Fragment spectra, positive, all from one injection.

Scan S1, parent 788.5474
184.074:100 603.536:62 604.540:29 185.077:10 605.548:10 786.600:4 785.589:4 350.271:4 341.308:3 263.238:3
[M+H]+ of PS 36:2, C42H78NO10P (rule-based lipid annotation). Sum composition; the individual chains are not resolved. RT 595 s.

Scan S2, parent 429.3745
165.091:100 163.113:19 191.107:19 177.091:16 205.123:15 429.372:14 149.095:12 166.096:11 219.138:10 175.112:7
C29H49O2+; most likely C29H48O2 as [M+H]+. No structure assigned. RT 601 s.
Possible structures for C29H48O2 [M+H]+ (probability): C=C(C)CCCC(C)CCCC(C)CCCC1(C)CCc2c(C)c(O)c(C)c(C)c2O1, p=30%; C=C(C)C(CCC(C)CCCC(C)C)CCC1(C)CCc2c(C)c(O)c(C)c(C)c2O1, p=3%; not listed, p=67%

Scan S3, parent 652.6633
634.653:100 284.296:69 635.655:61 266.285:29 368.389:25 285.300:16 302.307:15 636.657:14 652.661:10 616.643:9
[M+H]+ of Cer 42:0;O2, C42H85NO3; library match, given at the level the spectrum supports. Sum composition; the individual chains are not resolved. RT 615 s.

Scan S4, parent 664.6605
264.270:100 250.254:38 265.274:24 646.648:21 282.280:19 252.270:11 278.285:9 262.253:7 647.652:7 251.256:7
Level 3: Cer 43:1;O2 | C43H85NO3 | [M+H]+. RT 621 s.

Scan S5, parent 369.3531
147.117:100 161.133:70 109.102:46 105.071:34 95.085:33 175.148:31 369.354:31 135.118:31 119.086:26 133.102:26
Ion formula C27H45+; adduct and structure open. RT 629 s.

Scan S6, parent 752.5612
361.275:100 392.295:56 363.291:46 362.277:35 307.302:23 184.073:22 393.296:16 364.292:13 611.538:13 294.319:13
Ion formula C43H79NO7P+; adduct and structure open. RT 630 s.

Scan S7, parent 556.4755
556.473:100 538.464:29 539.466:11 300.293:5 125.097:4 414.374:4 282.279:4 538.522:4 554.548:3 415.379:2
Fragment formulas: 538.464 C36H60NO2+, 414.374 C28H48NO+, 300.293 C18H38NO2+, 125.097 C8H13O+. Tentative composition C36H62NO3+. RT 637 s.

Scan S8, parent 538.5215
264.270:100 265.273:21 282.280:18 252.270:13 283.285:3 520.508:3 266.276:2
ceramide; Cer 18:1;O2/16:0; C34H67NO3; [M+H]+. Double-bond positions are not determined. RT 642 s.

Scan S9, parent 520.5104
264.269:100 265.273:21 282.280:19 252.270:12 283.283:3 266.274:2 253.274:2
Level 3: Cer 18:1;O2/16:0 | C34H67NO3 | [M+H-H2O]+. RT 644 s.

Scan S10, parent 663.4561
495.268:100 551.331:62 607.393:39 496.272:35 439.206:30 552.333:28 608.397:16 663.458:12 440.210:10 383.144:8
Tris(2,4-di-tert-butylphenyl)phosphate, C42H63O4P, [M+H]+, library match (level 2). SMILES CC(C)(C)c1ccc(OP(=O)(Oc2ccc(C(C)(C)C)cc2C(C)(C)C)Oc2ccc(C(C)(C)C)cc2C(C)(C)C)c(C(C)(C)C)c1. RT 661 s.

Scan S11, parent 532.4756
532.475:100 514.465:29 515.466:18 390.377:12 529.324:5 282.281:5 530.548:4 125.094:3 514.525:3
Tentative composition C34H62NO3+. RT 667 s.

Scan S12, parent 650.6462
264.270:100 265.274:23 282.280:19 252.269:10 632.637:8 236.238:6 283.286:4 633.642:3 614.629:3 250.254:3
Peaks explained: 282.280 C18H36NO+, 264.270 C18H34N+, 252.269 C17H34N+. [M+H]+ of Cer 18:1;O2/24:0, C42H83NO3 (rule-based lipid annotation). RT 672 s.

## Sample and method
Sample origin: Homo sapiens
Mass spectrometer: maXis
Sample metadata: time: time point 8; extract: methanol; material: saliva
Study: SEED - Saliva Metabolomics
Tags: SEED, Saliva
